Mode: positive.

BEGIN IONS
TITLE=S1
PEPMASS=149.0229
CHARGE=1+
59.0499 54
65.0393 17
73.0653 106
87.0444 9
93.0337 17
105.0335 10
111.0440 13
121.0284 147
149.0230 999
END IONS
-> Ion formula C8H5O3+; adduct and structure open. Confidence 1.00. tR 10.2 min.
Fragment ions: 149.0230: precursor; 121.0284: C7H5O2+ (loss of CO); 105.0335: C7H5O+ (loss of CO2); 93.0337: C6H5O+ (loss of C2O2); 65.0393: C5H5+ (loss of C3O3)

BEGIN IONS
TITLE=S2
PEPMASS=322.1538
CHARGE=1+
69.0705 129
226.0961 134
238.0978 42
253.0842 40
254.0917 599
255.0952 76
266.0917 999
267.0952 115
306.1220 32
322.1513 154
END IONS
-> Ion formula C19H20N3O2+; adduct and structure open. Class: Indoles and derivatives. Confidence 1.00. tR 10.2 min.
Fragment ions: 322.1513: precursor; 266.0917: C15H12N3O2+ (loss of C4H8); 254.0917: C14H12N3O2+ (loss of C5H8); 238.0978: C14H12N3O+ (loss of C5H8O); 69.0705: C5H9+

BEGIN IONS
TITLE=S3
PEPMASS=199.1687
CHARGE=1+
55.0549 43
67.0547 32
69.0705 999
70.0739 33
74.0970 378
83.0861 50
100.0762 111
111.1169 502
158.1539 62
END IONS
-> C12H23O2+; most likely C12H22O2 as [M+H]+. No structure assigned. Confidence 0.96. tR 10.4 min.
Fragment ions: 111.1169: C8H15+ (loss of C4H8O2); 83.0861: C6H11+; 69.0705: C5H9+; 55.0549: C4H7+

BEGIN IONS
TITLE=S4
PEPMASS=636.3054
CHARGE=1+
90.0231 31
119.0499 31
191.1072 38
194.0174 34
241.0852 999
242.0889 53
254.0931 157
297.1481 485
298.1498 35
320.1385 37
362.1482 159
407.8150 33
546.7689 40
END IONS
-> Unassigned. tR 10.2 min.

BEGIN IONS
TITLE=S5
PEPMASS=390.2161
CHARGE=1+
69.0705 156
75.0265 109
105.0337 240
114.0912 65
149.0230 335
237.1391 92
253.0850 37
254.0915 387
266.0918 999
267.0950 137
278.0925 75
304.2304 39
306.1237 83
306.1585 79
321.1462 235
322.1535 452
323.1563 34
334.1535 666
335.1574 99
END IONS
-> C24H28N3O2+; most likely C24H27N3O2 as [M+H]+. No structure assigned. Class: Indoles and derivatives. Confidence 0.97. tR 10.4 min.
Fragment ions: 334.1535: C20H20N3O2+ (loss of C4H8); 322.1535: C19H20N3O2+ (loss of C5H8); 321.1462: C19H19N3O2+•; 306.1237: C18H16N3O2+ (loss of C6H12); 278.0925: C16H12N3O2+; 266.0918: C15H12N3O2+; 254.0915: C14H12N3O2+; 237.1391: C16H17N2+; 114.0912: C6H12NO+; 105.0337: C7H5O+; 69.0705: C5H9+
Candidates for C24H27N3O2 [M+H]+, with the chance of each: C=CC(C)(C)c1[nH]c2ccc(CC=C(C)C)cc2c1C=c1nc(O)c(=C)[nH]c1=O, p=8%; C=CC(C)(C)c1[nH]c2c(CC=C(C)C)cccc2c1C=c1nc(O)c(=C)[nH]c1=O, p=6%; C=CC(C)(C)c1[nH]c2cc(CC=C(C)C)ccc2c1C=c1nc(O)c(=C)nc1O, p=6%; not listed, p=80%

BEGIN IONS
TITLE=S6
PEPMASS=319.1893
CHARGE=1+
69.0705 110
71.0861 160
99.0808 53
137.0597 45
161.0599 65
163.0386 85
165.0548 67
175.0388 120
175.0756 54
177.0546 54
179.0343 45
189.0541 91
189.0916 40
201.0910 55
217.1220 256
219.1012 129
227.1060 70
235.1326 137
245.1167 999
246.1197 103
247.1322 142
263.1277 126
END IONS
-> Ion formula C19H27O4+; adduct and structure open. Confidence 1.00. tR 10.3 min.
Fragment ions: 263.1277: C15H19O4+ (loss of C4H8); 247.1322: C15H19O3+ (loss of C4H8O); 245.1167: C15H17O3+ (loss of C4H10O); 235.1326: C14H19O3+ (loss of C5H8O); 219.1012: C13H15O3+; 217.1220: C14H17O2+; 201.0910: C13H13O2+; 189.0541: C11H9O3+; 179.0343: C9H7O4+; 177.0546: C10H9O3+; 175.0756: C11H11O2+; 175.0388: C10H7O3+; 165.0548: C9H9O3+; 163.0386: C9H7O3+; 161.0599: C10H9O2+; 137.0597: C8H9O2+; 99.0808: C6H11O+; 71.0861: C5H11+; 69.0705: C5H9+

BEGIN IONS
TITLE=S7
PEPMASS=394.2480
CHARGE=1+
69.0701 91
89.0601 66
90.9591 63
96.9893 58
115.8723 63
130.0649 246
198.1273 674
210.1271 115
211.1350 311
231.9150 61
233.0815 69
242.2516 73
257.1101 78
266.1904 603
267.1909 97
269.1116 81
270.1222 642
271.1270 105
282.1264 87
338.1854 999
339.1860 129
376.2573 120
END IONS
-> C24H32N3O2+; most likely C24H31N3O2 as [M+H]+. No structure assigned. Class: Carboxylic acids and derivatives. Confidence 0.98. tR 10.3 min.
Fragment ions: 338.1854: C20H24N3O2+ (loss of C4H8); 266.1904: C19H24N+; 211.1350: C15H17N+•; 210.1271: C15H16N+; 198.1273: C14H16N+; 130.0649: C9H8N+; 69.0701: C5H9+
Candidates for C24H31N3O2 [M+H]+, with the chance of each: tardioxopiperazine A, C=CC(C)(C)c1[nH]c2ccc(CC=C(C)C)cc2c1CC1N=C(O)C(C)N=C1O, p=24%; C=CC(C)(C)c1[nH]c2c(CC=C(C)C)cccc2c1CC1NC(=O)C(C)NC1=O, p=20%; CC(C)=CCC12CC3C(=O)NC(C)C(=O)N3C1(CC=C(C)C)Nc1ccccc12, p=5%; CC(C)=CCN1c2ccccc2C2(CC=C(C)C)CC3C(=O)NC(C)C(=O)N3C12, p=4%; not listed, p=47%

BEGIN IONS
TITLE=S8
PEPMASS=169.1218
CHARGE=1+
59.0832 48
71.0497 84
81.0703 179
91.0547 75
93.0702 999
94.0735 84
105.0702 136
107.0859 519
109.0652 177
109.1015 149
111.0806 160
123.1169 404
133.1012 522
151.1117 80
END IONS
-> C10H17O2+; most likely C10H16O2 as [M+H]+. No structure assigned. Confidence 0.84. tR 10.3 min.
Fragment ions: 151.1117: C10H15O+ (loss of H2O); 133.1012: C10H13+ (loss of 2 H2O); 123.1169: C9H15+ (loss of CH2O2); 111.0806: C7H11O+ (loss of C3H6O); 109.1015: C8H13+ (loss of C2H4O2); 109.0652: C7H9O+ (loss of C3H8O); 107.0859: C8H11+ (loss of C2H6O2); 105.0702: C8H9+ (loss of C2H8O2); 93.0702: C7H9+ (loss of C3H8O2); 91.0547: C7H7+ (loss of C3H10O2); 81.0703: C6H9+ (loss of C4H8O2); 71.0497: C4H7O+ (loss of C6H10O)

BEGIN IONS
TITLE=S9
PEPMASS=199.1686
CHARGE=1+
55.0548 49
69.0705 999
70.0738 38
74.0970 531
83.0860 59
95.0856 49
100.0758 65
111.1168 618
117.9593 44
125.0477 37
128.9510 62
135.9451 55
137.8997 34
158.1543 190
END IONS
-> C12H23O2+; most likely C12H22O2 as [M+H]+. No structure assigned. Confidence 0.96. tR 10.1 min.
Fragment ions: 111.1168: C8H15+ (loss of C4H8O2); 95.0856: C7H11+; 83.0860: C6H11+; 69.0705: C5H9+; 55.0548: C4H7+

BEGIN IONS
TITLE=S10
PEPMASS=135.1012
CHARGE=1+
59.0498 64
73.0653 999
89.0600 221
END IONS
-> Ion formula C6H15O3+; adduct and structure open. Class: Organooxygen compounds. Confidence 1.00. tR 10.0 min.
Fragment ions: 89.0600: C4H9O2+ (loss of C2H6O); 73.0653: C4H9O+ (loss of C2H6O2); 59.0498: C3H7O+ (loss of C3H8O2)

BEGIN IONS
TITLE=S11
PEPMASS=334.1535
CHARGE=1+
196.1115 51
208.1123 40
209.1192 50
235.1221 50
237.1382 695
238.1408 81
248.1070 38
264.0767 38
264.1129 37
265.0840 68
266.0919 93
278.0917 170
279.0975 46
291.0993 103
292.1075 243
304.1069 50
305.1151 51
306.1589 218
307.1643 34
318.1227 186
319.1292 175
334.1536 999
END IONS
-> Precursor ion composition C20H20N3O2+; no structure assigned. tR 10.2 min.
Fragment ions: 334.1536: precursor; 318.1227: C19H16N3O2+ (loss of CH4); 306.1589: C19H20N3O+ (loss of CO); 304.1069: C18H14N3O2+ (loss of C2H6); 292.1075: C17H14N3O2+ (loss of C3H6); 291.0993: C17H13N3O2+•; 278.0917: C16H12N3O2+ (loss of C4H8); 266.0919: C15H12N3O2+ (loss of C5H8); 264.1129: C16H14N3O+ (loss of C4H6O); 264.0767: C15H10N3O2+ (loss of C5H10); 248.1070: C17H14NO+ (loss of C3H6N2O); 237.1382: C16H17N2+ (loss of C4H3NO2); 235.1221: C16H15N2+ (loss of C4H5NO2); 208.1123: C15H14N+; 196.1115: C14H14N+

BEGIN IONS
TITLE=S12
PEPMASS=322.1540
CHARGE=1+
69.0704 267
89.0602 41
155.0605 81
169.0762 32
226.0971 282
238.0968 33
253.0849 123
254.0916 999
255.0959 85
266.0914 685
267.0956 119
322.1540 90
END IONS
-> Ion formula C19H20N3O2+; adduct and structure open. Class: Indoles and derivatives. Confidence 1.00. tR 10.0 min.
Fragment ions: 322.1540: precursor; 266.0914: C15H12N3O2+ (loss of C4H8); 254.0916: C14H12N3O2+ (loss of C5H8); 253.0849: C14H11N3O2+•; 226.0971: C13H12N3O+ (loss of C6H8O); 155.0605: C10H7N2+; 69.0704: C5H9+

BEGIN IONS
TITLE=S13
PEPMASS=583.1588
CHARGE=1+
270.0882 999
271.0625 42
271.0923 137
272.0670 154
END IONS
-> No confident match or formula. tR 10.5 min.

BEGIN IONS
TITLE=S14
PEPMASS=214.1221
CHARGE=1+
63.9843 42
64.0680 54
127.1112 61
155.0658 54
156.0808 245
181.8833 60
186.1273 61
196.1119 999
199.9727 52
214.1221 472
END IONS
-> C14H16NO+; most likely C14H15NO as [M+H]+. No structure assigned. Confidence 0.86. tR 10.2 min.
Fragment ions: 214.1221: precursor; 196.1119: C14H14N+ (loss of H2O); 186.1273: C13H16N+ (loss of CO); 156.0808: C11H10N+ (loss of C3H6O)

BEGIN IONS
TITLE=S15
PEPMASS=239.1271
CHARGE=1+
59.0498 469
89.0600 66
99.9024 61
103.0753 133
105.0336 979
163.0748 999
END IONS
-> C13H19O4+; most likely C13H18O4 as [M+H]+. No structure assigned. Confidence 0.99. tR 10.5 min.
Fragment ions: 163.0748: C10H11O2+ (loss of C3H8O2); 105.0336: C7H5O+; 103.0753: C5H11O2+; 89.0600: C4H9O2+; 59.0498: C3H7O+
Candidates for C13H18O4 [M+H]+, with the chance of each: 2-[2-(2-methoxyethoxy)ethoxy]-1-phenylethanone, COCCOCCOCC(=O)c1ccccc1, p=14%; 1-(2-hydroxypropoxy)propan-2-yl benzoate, CC(O)COCC(C)OC(=O)c1ccccc1, p=9%; not listed, p=77%

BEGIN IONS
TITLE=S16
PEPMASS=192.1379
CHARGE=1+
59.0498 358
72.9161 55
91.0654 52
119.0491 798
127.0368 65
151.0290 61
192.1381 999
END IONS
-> Ion formula C12H18NO+; adduct and structure open. Class: Benzene and substituted derivatives. Confidence 1.00. tR 10.5 min.
Fragment ions: 192.1381: precursor; 119.0491: C8H7O+ (loss of C4H11N); 59.0498: C3H7O+

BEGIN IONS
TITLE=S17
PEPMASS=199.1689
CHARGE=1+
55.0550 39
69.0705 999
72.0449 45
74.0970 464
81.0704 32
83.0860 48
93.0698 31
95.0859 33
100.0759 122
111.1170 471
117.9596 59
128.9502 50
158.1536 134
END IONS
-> C12H23O2+; most likely C12H22O2 as [M+H]+. No structure assigned. Confidence 0.96. tR 10.2 min.
Fragment ions: 111.1170: C8H15+ (loss of C4H8O2); 83.0860: C6H11+; 69.0705: C5H9+

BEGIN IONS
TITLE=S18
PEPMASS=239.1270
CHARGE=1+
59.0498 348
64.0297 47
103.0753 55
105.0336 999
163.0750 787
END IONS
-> C13H19O4+; most likely C13H18O4 as [M+H]+. No structure assigned. Confidence 0.99. tR 10.3 min.
Fragment ions: 163.0750: C10H11O2+ (loss of C3H8O2); 105.0336: C7H5O+; 103.0753: C5H11O2+; 59.0498: C3H7O+
Candidates for C13H18O4 [M+H]+, with the chance of each: 2-[2-(2-methoxyethoxy)ethoxy]-1-phenylethanone, COCCOCCOCC(=O)c1ccccc1, p=14%; 1-(2-hydroxypropoxy)propan-2-yl benzoate, CC(O)COCC(C)OC(=O)c1ccccc1, p=9%; not listed, p=77%

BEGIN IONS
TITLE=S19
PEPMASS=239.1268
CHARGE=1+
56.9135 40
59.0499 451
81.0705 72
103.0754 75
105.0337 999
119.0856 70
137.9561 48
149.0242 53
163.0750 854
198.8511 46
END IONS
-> C13H19O4+; most likely C13H18O4 as [M+H]+. No structure assigned. Confidence 0.99. tR 10.1 min.
Fragment ions: 163.0750: C10H11O2+ (loss of C3H8O2); 119.0856: C9H11+; 105.0337: C7H5O+; 103.0754: C5H11O2+; 81.0705: C6H9+; 59.0499: C3H7O+
Candidates for C13H18O4 [M+H]+, with the chance of each: 2-[2-(2-methoxyethoxy)ethoxy]-1-phenylethanone, COCCOCCOCC(=O)c1ccccc1, p=14%; 1-(2-hydroxypropoxy)propan-2-yl benzoate, CC(O)COCC(C)OC(=O)c1ccccc1, p=9%; not listed, p=77%

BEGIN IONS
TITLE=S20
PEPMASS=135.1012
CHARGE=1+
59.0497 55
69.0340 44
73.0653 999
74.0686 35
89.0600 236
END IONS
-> Ion formula C6H15O3+; adduct and structure open. Class: Organooxygen compounds. Confidence 1.00. tR 10.4 min.
Fragment ions: 89.0600: C4H9O2+ (loss of C2H6O); 73.0653: C4H9O+ (loss of C2H6O2); 69.0340: C4H5O+ (loss of C2H10O2); 59.0497: C3H7O+ (loss of C3H8O2)

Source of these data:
Organisms in the study include: Bacteria, Fungi
Instrument: Q Exactive Plus
Study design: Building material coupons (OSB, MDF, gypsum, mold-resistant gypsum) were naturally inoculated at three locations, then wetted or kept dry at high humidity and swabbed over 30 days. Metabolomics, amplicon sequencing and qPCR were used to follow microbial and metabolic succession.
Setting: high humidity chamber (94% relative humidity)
Material: building material coupon swab
Dataset: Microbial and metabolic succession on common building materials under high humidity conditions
